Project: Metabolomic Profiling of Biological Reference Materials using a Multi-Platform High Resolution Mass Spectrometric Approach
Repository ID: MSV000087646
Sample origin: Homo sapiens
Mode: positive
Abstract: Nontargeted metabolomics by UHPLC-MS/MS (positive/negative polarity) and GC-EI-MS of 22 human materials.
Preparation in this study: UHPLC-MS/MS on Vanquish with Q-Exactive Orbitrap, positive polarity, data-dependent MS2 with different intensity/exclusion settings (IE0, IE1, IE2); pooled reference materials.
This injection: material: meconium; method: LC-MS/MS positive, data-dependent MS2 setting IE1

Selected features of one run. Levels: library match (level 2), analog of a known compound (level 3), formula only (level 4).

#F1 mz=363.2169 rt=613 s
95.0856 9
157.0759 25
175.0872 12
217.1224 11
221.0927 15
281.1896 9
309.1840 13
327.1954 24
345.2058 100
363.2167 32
Best ion formula, uncertain: C21H31O5+. Confidence 0.76.
Peak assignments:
  363.2167: C21H31O5+ precursor
  345.2058: C21H29O4+ loss of H2O
  327.1954: C21H27O3+ loss of 2 H2O
  309.1840: C21H25O2+ loss of 3 H2O
  281.1896: C20H25O+ loss of CH6O4
  217.1224: C14H17O2+ loss of C7H14O3
  95.0856: C7H11+

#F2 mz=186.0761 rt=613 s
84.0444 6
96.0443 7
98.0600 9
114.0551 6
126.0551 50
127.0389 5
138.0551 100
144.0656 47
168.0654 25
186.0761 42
Composition C8H12NO4+; not identified further. Confidence 1.00.
Ranked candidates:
  N-acetylglucosamine, CC(=O)NC1C(O)OC(CO)C(O)C1O as [M+H-2H2O]+ 0.30
  N-Acetyl-D-Mannosamine, CC(=O)NC(C=O)C(O)C(O)C(O)CO as [M+H-2H2O]+ 0.13
  CC(=O)NC1C2OCC(O2)C(O)C1O as [M+H-H2O]+ 0.09
  2-Acetamidoglucal, CC(=O)NC1=COC(CO)C(O)C1O as [M+H-H2O]+ 0.08
  CC(=O)NC1=CC(O)C(CO)OC1O as [M+H-H2O]+ 0.06
  other 0.34
Peak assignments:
  186.0761: C8H12NO4+ precursor
  168.0654: C8H10NO3+ loss of H2O
  144.0656: C6H10NO3+ loss of C2H2O
  138.0551: C7H8NO2+ loss of CH4O2
  127.0389: C6H7O3+ loss of C2H5NO
  126.0551: C6H8NO2+ loss of C2H4O2
  114.0551: C5H8NO2+ loss of C3H4O2
  98.0600: C5H8NO+ loss of C3H4O3
  96.0443: C5H6NO+ loss of C3H6O3
  84.0444: C4H6NO+ loss of C4H6O3

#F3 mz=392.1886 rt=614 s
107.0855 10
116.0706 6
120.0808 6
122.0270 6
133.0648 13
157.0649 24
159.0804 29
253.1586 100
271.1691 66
Composition C21H30NO4S+; not identified further. Confidence 0.96.
Peak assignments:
  271.1691: C18H23O2+ loss of C3H7NO2S
  253.1586: C18H21O+ loss of C3H9NO3S
  159.0804: C11H11O+
  157.0649: C11H9O+
  133.0648: C9H9O+
  122.0270: C3H8NO2S+
  120.0808: C8H10N+
  116.0706: C5H10NO2+
  107.0855: C8H11+

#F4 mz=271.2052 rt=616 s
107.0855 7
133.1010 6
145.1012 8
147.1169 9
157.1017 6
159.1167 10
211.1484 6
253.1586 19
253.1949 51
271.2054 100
Composition C19H27O+; not identified further. Confidence 1.00.
Peak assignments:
  271.2054: C19H27O+ precursor
  253.1949: C19H25+ loss of H2O
  211.1484: C16H19+ loss of C3H8O
  159.1167: C12H15+ loss of C7H12O
  157.1017: C12H13+ loss of C7H14O
  147.1169: C11H15+ loss of C8H12O
  145.1012: C11H13+ loss of C8H14O
  133.1010: C10H13+ loss of C9H14O
  107.0855: C8H11+ loss of C11H16O

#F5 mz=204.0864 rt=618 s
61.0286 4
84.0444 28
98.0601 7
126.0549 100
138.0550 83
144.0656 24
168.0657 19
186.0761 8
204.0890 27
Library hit: N-acetylglucosamine; C8H15NO6; [M+H-H2O]+; CC(=O)NC1C(O)OC(CO)C(O)C1O. Isomers are not excluded.
Peak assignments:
  204.0890: C8H14NO5+ precursor
  186.0761: C8H12NO4+ loss of H2O
  168.0657: C8H10NO3+ loss of 2 H2O
  144.0656: C6H10NO3+ loss of C2H4O2
  138.0550: C7H8NO2+ loss of CH6O3
  126.0549: C6H8NO2+ loss of C2H6O3
  98.0601: C5H8NO+ loss of C3H6O4
  84.0444: C4H6NO+ loss of C4H8O4
  61.0286: C2H5O2+ loss of C6H9NO3

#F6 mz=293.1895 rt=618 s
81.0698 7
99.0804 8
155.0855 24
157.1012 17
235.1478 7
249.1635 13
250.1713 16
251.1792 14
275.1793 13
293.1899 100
Composition C21H25O+; not identified further. Confidence 0.99.
Peak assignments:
  293.1899: C21H25O+ precursor
  275.1793: C21H23+ loss of H2O
  251.1792: C19H23+ loss of C2H2O
  250.1713: C19H22+•
  249.1635: C19H21+ loss of C2H4O
  235.1478: C18H19+ loss of C3H6O
  157.1012: C12H13+ loss of C9H12O
  155.0855: C12H11+ loss of C9H14O
  99.0804: C6H11O+ loss of C15H14
  81.0698: C6H9+

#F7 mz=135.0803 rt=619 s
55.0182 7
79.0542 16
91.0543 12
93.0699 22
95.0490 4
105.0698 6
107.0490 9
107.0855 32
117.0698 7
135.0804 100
Composition C9H11O+; not identified further. Confidence 1.00.
Peak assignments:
  135.0804: C9H11O+ precursor
  117.0698: C9H9+ loss of H2O
  107.0855: C8H11+ loss of CO
  107.0490: C7H7O+ loss of C2H4
  105.0698: C8H9+ loss of CH2O
  95.0490: C6H7O+ loss of C3H4
  93.0699: C7H9+ loss of C2H2O
  91.0543: C7H7+ loss of C2H4O
  79.0542: C6H7+ loss of C3H4O
  55.0182: C3H3O+ loss of C6H8

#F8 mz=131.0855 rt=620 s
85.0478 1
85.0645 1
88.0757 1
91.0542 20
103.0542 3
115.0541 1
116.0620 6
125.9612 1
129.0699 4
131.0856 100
Composition C10H11+; not identified further. Confidence 1.00.
Peak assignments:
  131.0856: C10H11+ precursor
  116.0620: C9H8+•
  115.0541: C9H7+ loss of CH4
  103.0542: C8H7+ loss of C2H4
  91.0542: C7H7+ loss of C3H4

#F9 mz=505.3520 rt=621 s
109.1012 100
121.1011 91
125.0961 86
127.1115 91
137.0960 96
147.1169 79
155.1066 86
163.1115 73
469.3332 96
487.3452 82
Composition C30H49O6+; not identified further. Confidence 1.00.
Peak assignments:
  163.1115: C11H15O+
  155.1066: C9H15O2+
  147.1169: C11H15+
  137.0960: C9H13O+
  127.1115: C8H15O+
  125.0961: C8H13O+
  121.1011: C9H13+
  109.1012: C8H13+

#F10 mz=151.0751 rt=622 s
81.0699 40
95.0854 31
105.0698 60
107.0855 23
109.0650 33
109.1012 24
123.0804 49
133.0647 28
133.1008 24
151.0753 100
Composition C9H11O2+; not identified further. Confidence 1.00.
Peak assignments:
  151.0753: C9H11O2+ precursor
  133.0647: C9H9O+ loss of H2O
  123.0804: C8H11O+ loss of CO
  109.0650: C7H9O+ loss of C2H2O
  107.0855: C8H11+ loss of CO2
  105.0698: C8H9+ loss of CH2O2
  95.0854: C7H11+ loss of C2O2
  81.0699: C6H9+ loss of C3H2O2

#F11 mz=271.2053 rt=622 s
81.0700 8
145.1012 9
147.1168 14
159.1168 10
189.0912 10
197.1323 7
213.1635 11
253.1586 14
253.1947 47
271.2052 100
Composition C19H27O+; not identified further. Likely class: Steroids and steroid derivatives. Confidence 1.00.
Peak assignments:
  271.2052: C19H27O+ precursor
  253.1947: C19H25+ loss of H2O
  213.1635: C16H21+ loss of C3H6O
  197.1323: C15H17+ loss of C4H10O
  159.1168: C12H15+ loss of C7H12O
  147.1168: C11H15+ loss of C8H12O
  145.1012: C11H13+ loss of C8H14O
  81.0700: C6H9+ loss of C13H18O

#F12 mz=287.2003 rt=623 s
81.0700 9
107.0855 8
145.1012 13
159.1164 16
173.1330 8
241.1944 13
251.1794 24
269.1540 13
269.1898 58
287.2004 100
Composition C19H27O2+; not identified further. Confidence 1.00.
Ranked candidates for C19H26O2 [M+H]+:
  CC12CCC3C(CC=C4CCCCC43C)C1CC(=O)C2=O 0.06
  CC12CCC3C(CC=C4CCCC(=O)C43C)C1CCC2=O 0.04
  other 0.90
Peak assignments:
  287.2004: C19H27O2+ precursor
  269.1898: C19H25O+ loss of H2O
  251.1794: C19H23+ loss of 2 H2O
  241.1944: C18H25+ loss of CH2O2
  173.1330: C13H17+ loss of C6H10O2
  159.1164: C12H15+ loss of C7H12O2
  145.1012: C11H13+ loss of C8H14O2
  107.0855: C8H11+ loss of C11H16O2
  81.0700: C6H9+

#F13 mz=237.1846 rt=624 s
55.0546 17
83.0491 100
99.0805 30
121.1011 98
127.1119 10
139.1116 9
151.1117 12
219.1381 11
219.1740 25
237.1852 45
Composition C15H25O2+; not identified further. Confidence 1.00.
Peak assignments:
  237.1852: C15H25O2+ precursor
  219.1740: C15H23O+ loss of H2O
  151.1117: C10H15O+ loss of C5H10O
  139.1116: C9H15O+ loss of C6H10O
  127.1119: C8H15O+ loss of C7H10O
  121.1011: C9H13+ loss of C6H12O2
  99.0805: C6H11O+ loss of C9H14O
  83.0491: C5H7O+ loss of C10H18O
  55.0546: C4H7+ loss of C11H18O2

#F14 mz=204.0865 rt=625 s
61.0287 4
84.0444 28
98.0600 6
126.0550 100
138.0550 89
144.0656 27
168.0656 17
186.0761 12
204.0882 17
Composition C8H14NO5+; not identified further. Likely class: Organooxygen compounds. Confidence 1.00.
Peak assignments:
  204.0882: C8H14NO5+ precursor
  186.0761: C8H12NO4+ loss of H2O
  168.0656: C8H10NO3+ loss of 2 H2O
  144.0656: C6H10NO3+ loss of C2H4O2
  138.0550: C7H8NO2+ loss of CH6O3
  126.0550: C6H8NO2+ loss of C2H6O3
  98.0600: C5H8NO+ loss of C3H6O4
  84.0444: C4H6NO+ loss of C4H8O4
  61.0287: C2H5O2+ loss of C6H9NO3

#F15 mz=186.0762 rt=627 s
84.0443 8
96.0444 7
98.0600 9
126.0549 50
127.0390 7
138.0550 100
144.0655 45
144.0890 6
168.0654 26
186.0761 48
Composition C8H12NO4+; not identified further. Likely class: Organooxygen compounds. Confidence 1.00.
Ranked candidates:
  N-acetylglucosamine, CC(=O)NC1C(O)OC(CO)C(O)C1O as [M+H-2H2O]+ 0.30
  N-Acetyl-D-Mannosamine, CC(=O)NC(C=O)C(O)C(O)C(O)CO as [M+H-2H2O]+ 0.13
  CC(=O)NC1C2OCC(O2)C(O)C1O as [M+H-H2O]+ 0.09
  2-Acetamidoglucal, CC(=O)NC1=COC(CO)C(O)C1O as [M+H-H2O]+ 0.08
  CC(=O)NC1=CC(O)C(CO)OC1O as [M+H-H2O]+ 0.06
  other 0.34
Peak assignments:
  186.0761: C8H12NO4+ precursor
  168.0654: C8H10NO3+ loss of H2O
  144.0655: C6H10NO3+ loss of C2H2O
  138.0550: C7H8NO2+ loss of CH4O2
  127.0390: C6H7O3+ loss of C2H5NO
  126.0549: C6H8NO2+ loss of C2H4O2
  98.0600: C5H8NO+ loss of C3H4O3
  96.0444: C5H6NO+ loss of C3H6O3
  84.0443: C4H6NO+ loss of C4H6O3

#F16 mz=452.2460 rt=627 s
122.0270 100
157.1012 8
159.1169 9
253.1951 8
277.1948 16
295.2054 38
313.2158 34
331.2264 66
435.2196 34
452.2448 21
Best ion formula, uncertain: C24H38NO5S+. Confidence 0.76.
Peak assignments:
  452.2448: C24H38NO5S+ precursor
  435.2196: C24H35O5S+ loss of NH3
  331.2264: C21H31O3+ loss of C3H7NO2S
  313.2158: C21H29O2+ loss of C3H9NO3S
  295.2054: C21H27O+ loss of C3H11NO4S
  277.1948: C21H25+ loss of C3H13NO5S
  253.1951: C19H25+ loss of C5H13NO5S
  159.1169: C12H15+
  157.1012: C12H13+
  122.0270: C3H8NO2S+

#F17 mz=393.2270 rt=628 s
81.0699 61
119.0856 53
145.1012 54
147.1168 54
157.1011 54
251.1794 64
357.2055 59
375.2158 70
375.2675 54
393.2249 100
Composition C22H33O6+; not identified further. Confidence 0.95.
Peak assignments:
  393.2249: C22H33O6+ precursor
  375.2158: C22H31O5+ loss of H2O
  357.2055: C22H29O4+ loss of 2 H2O
  251.1794: C19H23+ loss of C3H10O6
  157.1011: C12H13+
  147.1168: C11H15+
  145.1012: C11H13+
  119.0856: C9H11+
  81.0699: C6H9+

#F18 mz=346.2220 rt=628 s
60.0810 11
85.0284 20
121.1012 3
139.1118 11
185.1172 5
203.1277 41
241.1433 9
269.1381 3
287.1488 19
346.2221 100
CAR 10:1;O2, C17H31NO6, [M+H]+; acylcarnitine by its class-specific fragments.
Peak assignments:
  346.2221: C17H32NO6+ precursor
  287.1488: C14H23O6+ loss of C3H9N
  269.1381: C14H21O5+ loss of C3H11NO
  241.1433: C13H21O4+ loss of C4H11NO2
  203.1277: C10H19O4+ loss of C7H13NO2
  185.1172: C10H17O3+ loss of C7H15NO3
  139.1118: C9H15O+
  121.1012: C9H13+
  85.0284: C4H5O2+
  60.0810: C3H10N+

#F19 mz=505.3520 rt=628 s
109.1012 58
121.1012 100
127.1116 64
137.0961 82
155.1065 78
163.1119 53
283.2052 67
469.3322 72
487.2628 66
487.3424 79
Composition C30H49O6+; not identified further. Confidence 1.00.
Peak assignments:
  487.3424: C30H47O5+ loss of H2O
  469.3322: C30H45O4+ loss of 2 H2O
  283.2052: C20H27O+
  163.1119: C11H15O+
  155.1065: C9H15O2+
  137.0961: C9H13O+
  127.1116: C8H15O+
  121.1012: C9H13+
  109.1012: C8H13+

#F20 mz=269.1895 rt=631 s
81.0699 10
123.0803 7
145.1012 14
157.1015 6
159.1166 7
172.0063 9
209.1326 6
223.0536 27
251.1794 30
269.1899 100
Composition C19H25O+; not identified further. Confidence 1.00.
Ranked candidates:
  CC12CCC(O)CC1=CCC1=C2CCC2(C)C(=O)CCC12 as [M+H-H2O]+ 0.14
  CC12CCC3C(C=CC4=CC=CCC43C)C1CCC2=O as [M+H]+ 0.13
  other 0.73
Peak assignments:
  269.1899: C19H25O+ precursor
  251.1794: C19H23+ loss of H2O
  209.1326: C16H17+ loss of C3H8O
  159.1166: C12H15+ loss of C7H10O
  157.1015: C12H13+ loss of C7H12O
  145.1012: C11H13+ loss of C8H12O
  123.0803: C8H11O+ loss of C11H14
  81.0699: C6H9+ loss of C13H16O

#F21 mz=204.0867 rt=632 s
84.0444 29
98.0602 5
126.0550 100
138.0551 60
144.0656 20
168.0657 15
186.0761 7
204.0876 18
Composition C8H14NO5+; not identified further. Confidence 1.00.
Peak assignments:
  204.0876: C8H14NO5+ precursor
  186.0761: C8H12NO4+ loss of H2O
  168.0657: C8H10NO3+ loss of 2 H2O
  144.0656: C6H10NO3+ loss of C2H4O2
  138.0551: C7H8NO2+ loss of CH6O3
  126.0550: C6H8NO2+ loss of C2H6O3
  98.0602: C5H8NO+ loss of C3H6O4
  84.0444: C4H6NO+ loss of C4H8O4

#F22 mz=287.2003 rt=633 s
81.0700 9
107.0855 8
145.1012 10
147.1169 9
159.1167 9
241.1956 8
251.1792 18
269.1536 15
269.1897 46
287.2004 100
Composition C19H27O2+; not identified further. Confidence 1.00.
Peak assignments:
  287.2004: C19H27O2+ precursor
  269.1897: C19H25O+ loss of H2O
  251.1792: C19H23+ loss of 2 H2O
  241.1956: C18H25+ loss of CH2O2
  159.1167: C12H15+ loss of C7H12O2
  147.1169: C11H15+ loss of C8H12O2
  145.1012: C11H13+ loss of C8H14O2
  107.0855: C8H11+ loss of C11H16O2
  81.0700: C6H9+

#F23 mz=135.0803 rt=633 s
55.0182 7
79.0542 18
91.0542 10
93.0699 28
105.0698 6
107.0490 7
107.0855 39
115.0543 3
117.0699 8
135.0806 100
Composition C9H11O+; not identified further. Confidence 1.00.
Peak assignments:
  135.0806: C9H11O+ precursor
  117.0699: C9H9+ loss of H2O
  107.0855: C8H11+ loss of CO
  107.0490: C7H7O+ loss of C2H4
  105.0698: C8H9+ loss of CH2O
  93.0699: C7H9+ loss of C2H2O
  91.0542: C7H7+ loss of C2H4O
  79.0542: C6H7+ loss of C3H4O
  55.0182: C3H3O+ loss of C6H8

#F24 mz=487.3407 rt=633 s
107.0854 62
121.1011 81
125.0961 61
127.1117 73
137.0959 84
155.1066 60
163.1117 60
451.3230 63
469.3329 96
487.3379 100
Composition C30H47O5+; not identified further. Confidence 0.99.
Peak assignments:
  487.3379: C30H47O5+ precursor
  469.3329: C30H45O4+ loss of H2O
  163.1117: C11H15O+
  155.1066: C9H15O2+
  137.0959: C9H13O+
  127.1117: C8H15O+
  125.0961: C8H13O+
  121.1011: C9H13+
  107.0854: C8H11+

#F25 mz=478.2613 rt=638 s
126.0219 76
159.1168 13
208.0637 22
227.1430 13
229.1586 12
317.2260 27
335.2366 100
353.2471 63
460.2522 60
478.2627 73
Composition C26H40NO5S+; not identified further. Possibly formed in the source. Confidence 1.00.
Peak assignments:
  478.2627: C26H40NO5S+ precursor
  460.2522: C26H38NO4S+ loss of H2O
  353.2471: C24H33O2+ loss of C2H7NO3S
  335.2366: C24H31O+ loss of C2H9NO4S
  317.2260: C24H29+ loss of C2H11NO5S
  229.1586: C16H21O+
  227.1430: C16H19O+
  208.0637: C7H14NO4S+
  159.1168: C12H15+
  126.0219: C2H8NO3S+

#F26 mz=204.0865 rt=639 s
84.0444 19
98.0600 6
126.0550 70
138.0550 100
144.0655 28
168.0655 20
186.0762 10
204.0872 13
Composition C8H14NO5+; not identified further. Confidence 1.00.
Peak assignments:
  204.0872: C8H14NO5+ precursor
  186.0762: C8H12NO4+ loss of H2O
  168.0655: C8H10NO3+ loss of 2 H2O
  144.0655: C6H10NO3+ loss of C2H4O2
  138.0550: C7H8NO2+ loss of CH6O3
  126.0550: C6H8NO2+ loss of C2H6O3
  98.0600: C5H8NO+ loss of C3H6O4
  84.0444: C4H6NO+ loss of C4H8O4

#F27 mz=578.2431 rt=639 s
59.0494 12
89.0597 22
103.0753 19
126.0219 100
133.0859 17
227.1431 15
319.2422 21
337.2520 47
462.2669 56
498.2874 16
Composition C26H44NO9S2+; not identified further. Confidence 1.00.
Peak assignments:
  498.2874: C26H44NO6S+ loss of SO3
  337.2520: C24H33O+
  319.2422: C24H31+
  227.1431: C16H19O+
  133.0859: C6H13O3+
  126.0219: C2H8NO3S+
  103.0753: C5H11O2+
  89.0597: C4H9O2+
  59.0494: C3H7O+

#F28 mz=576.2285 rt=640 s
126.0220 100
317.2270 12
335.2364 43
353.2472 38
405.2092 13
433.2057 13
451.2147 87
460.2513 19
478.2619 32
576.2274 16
Composition C26H42NO9S2+; not identified further. Confidence 1.00.
Peak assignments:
  576.2274: C26H42NO9S2+ precursor
  478.2619: C26H40NO5S+ loss of H2O4S
  451.2147: C24H35O6S+ loss of C2H7NO3S
  433.2057: C24H33O5S+ loss of C2H9NO4S
  405.2092: C23H33O4S+ loss of C3H9NO5S
  353.2472: C24H33O2+
  335.2364: C24H31O+
  317.2270: C24H29+
  126.0220: C2H8NO3S+

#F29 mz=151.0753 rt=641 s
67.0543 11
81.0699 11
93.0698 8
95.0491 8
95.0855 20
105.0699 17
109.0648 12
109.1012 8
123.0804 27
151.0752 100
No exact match. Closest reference: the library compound, CC1(C)C2CCC1(C(=O)O)C(=O)C2 ([M+H-H2O]+ 165.0910), shifted by -14.0157 (-CH2). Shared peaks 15, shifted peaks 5. Ion formula C9H11O2+. The scaffold is a hypothesis.
Peak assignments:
  151.0752: C9H11O2+ precursor
  123.0804: C8H11O+ loss of CO
  109.0648: C7H9O+ loss of C2H2O
  105.0699: C8H9+ loss of CH2O2
  95.0855: C7H11+ loss of C2O2
  95.0491: C6H7O+ loss of C3H4O
  93.0698: C7H9+ loss of C2H2O2
  81.0699: C6H9+ loss of C3H2O2
  67.0543: C5H7+ loss of C4H4O2

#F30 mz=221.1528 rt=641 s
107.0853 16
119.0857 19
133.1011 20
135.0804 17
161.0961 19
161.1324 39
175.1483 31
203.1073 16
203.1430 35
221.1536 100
Composition C14H21O2+; not identified further. Confidence 0.99.
Peak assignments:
  221.1536: C14H21O2+ precursor
  203.1430: C14H19O+ loss of H2O
  175.1483: C13H19+ loss of CH2O2
  161.1324: C12H17+ loss of C2H4O2
  161.0961: C11H13O+ loss of C3H8O
  135.0804: C9H11O+ loss of C5H10O
  133.1011: C10H13+ loss of C4H8O2
  119.0857: C9H11+ loss of C5H10O2
  107.0853: C8H11+ loss of C6H10O2

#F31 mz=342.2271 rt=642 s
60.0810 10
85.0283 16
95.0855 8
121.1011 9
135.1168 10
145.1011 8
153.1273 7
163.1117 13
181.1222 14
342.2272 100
[M+H]+ of CAR 11:2;O, C18H31NO5 (rule-based lipid annotation). The places of the oxygens and of any double bond are not determined.
Peak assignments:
  342.2272: C18H32NO5+ precursor
  181.1222: C11H17O2+ loss of C7H15NO3
  163.1117: C11H15O+ loss of C7H17NO4
  153.1273: C10H17O+ loss of C8H15NO4
  145.1011: C11H13+ loss of C7H19NO5
  135.1168: C10H15+
  121.1011: C9H13+
  95.0855: C7H11+
  85.0283: C4H5O2+
  60.0810: C3H10N+

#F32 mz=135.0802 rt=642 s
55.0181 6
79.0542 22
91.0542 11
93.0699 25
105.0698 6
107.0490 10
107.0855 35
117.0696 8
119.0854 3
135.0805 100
Composition C9H11O+; not identified further. Confidence 1.00.
Peak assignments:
  135.0805: C9H11O+ precursor
  117.0696: C9H9+ loss of H2O
  107.0855: C8H11+ loss of CO
  107.0490: C7H7O+ loss of C2H4
  105.0698: C8H9+ loss of CH2O
  93.0699: C7H9+ loss of C2H2O
  91.0542: C7H7+ loss of C2H4O
  79.0542: C6H7+ loss of C3H4O
  55.0181: C3H3O+ loss of C6H8

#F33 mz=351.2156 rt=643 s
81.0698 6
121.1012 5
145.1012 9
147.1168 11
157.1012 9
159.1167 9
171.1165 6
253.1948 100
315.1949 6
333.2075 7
Best ion formula, uncertain: C20H31O5+. Confidence 0.63.
Peak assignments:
  315.1949: C20H27O3+ loss of 2 H2O
  253.1948: C19H25+ loss of CH6O5
  171.1165: C13H15+ loss of C7H16O5
  159.1167: C12H15+ loss of C8H16O5
  157.1012: C12H13+ loss of C8H18O5
  147.1168: C11H15+
  145.1012: C11H13+
  121.1012: C9H13+
  81.0698: C6H9+

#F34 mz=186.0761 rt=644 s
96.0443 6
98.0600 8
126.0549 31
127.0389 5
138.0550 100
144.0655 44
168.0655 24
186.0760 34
Composition C8H12NO4+; not identified further. Possibly formed in the source. Confidence 1.00.
Peak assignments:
  186.0760: C8H12NO4+ precursor
  168.0655: C8H10NO3+ loss of H2O
  144.0655: C6H10NO3+ loss of C2H2O
  138.0550: C7H8NO2+ loss of CH4O2
  127.0389: C6H7O3+ loss of C2H5NO
  126.0549: C6H8NO2+ loss of C2H4O2
  98.0600: C5H8NO+ loss of C3H4O3
  96.0443: C5H6NO+ loss of C3H6O3

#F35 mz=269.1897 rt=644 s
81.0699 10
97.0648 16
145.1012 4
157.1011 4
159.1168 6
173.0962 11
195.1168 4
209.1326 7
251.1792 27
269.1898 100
Composition C19H25O+; not identified further. Confidence 1.00.
Peak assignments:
  269.1898: C19H25O+ precursor
  251.1792: C19H23+ loss of H2O
  209.1326: C16H17+ loss of C3H8O
  195.1168: C15H15+ loss of C4H10O
  173.0962: C12H13O+ loss of C7H12
  159.1168: C12H15+ loss of C7H10O
  157.1011: C12H13+ loss of C7H12O
  145.1012: C11H13+ loss of C8H12O
  97.0648: C6H9O+ loss of C13H16
  81.0699: C6H9+ loss of C13H16O

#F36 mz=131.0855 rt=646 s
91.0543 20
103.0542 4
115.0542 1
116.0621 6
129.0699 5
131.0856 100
Composition C10H11+; not identified further. Confidence 1.00.
Peak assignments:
  131.0856: C10H11+ precursor
  116.0621: C9H8+•
  115.0542: C9H7+ loss of CH4
  103.0542: C8H7+ loss of C2H4
  91.0543: C7H7+ loss of C3H4

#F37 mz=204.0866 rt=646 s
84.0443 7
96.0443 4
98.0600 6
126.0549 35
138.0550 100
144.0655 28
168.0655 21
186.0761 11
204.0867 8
Composition C8H14NO5+; not identified further. Likely class: Organooxygen compounds. Possibly formed in the source. Confidence 1.00.
Peak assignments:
  204.0867: C8H14NO5+ precursor
  186.0761: C8H12NO4+ loss of H2O
  168.0655: C8H10NO3+ loss of 2 H2O
  144.0655: C6H10NO3+ loss of C2H4O2
  138.0550: C7H8NO2+ loss of CH6O3
  126.0549: C6H8NO2+ loss of C2H6O3
  98.0600: C5H8NO+ loss of C3H6O4
  96.0443: C5H6NO+ loss of C3H8O4
  84.0443: C4H6NO+ loss of C4H8O4

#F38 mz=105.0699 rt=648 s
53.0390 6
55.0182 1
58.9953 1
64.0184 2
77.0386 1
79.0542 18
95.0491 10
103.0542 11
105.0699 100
Composition C8H9+; not identified further. Confidence 1.00.
Peak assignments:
  105.0699: C8H9+ precursor
  79.0542: C6H7+ loss of C2H2
  77.0386: C6H5+ loss of C2H4
  53.0390: C4H5+ loss of C4H4
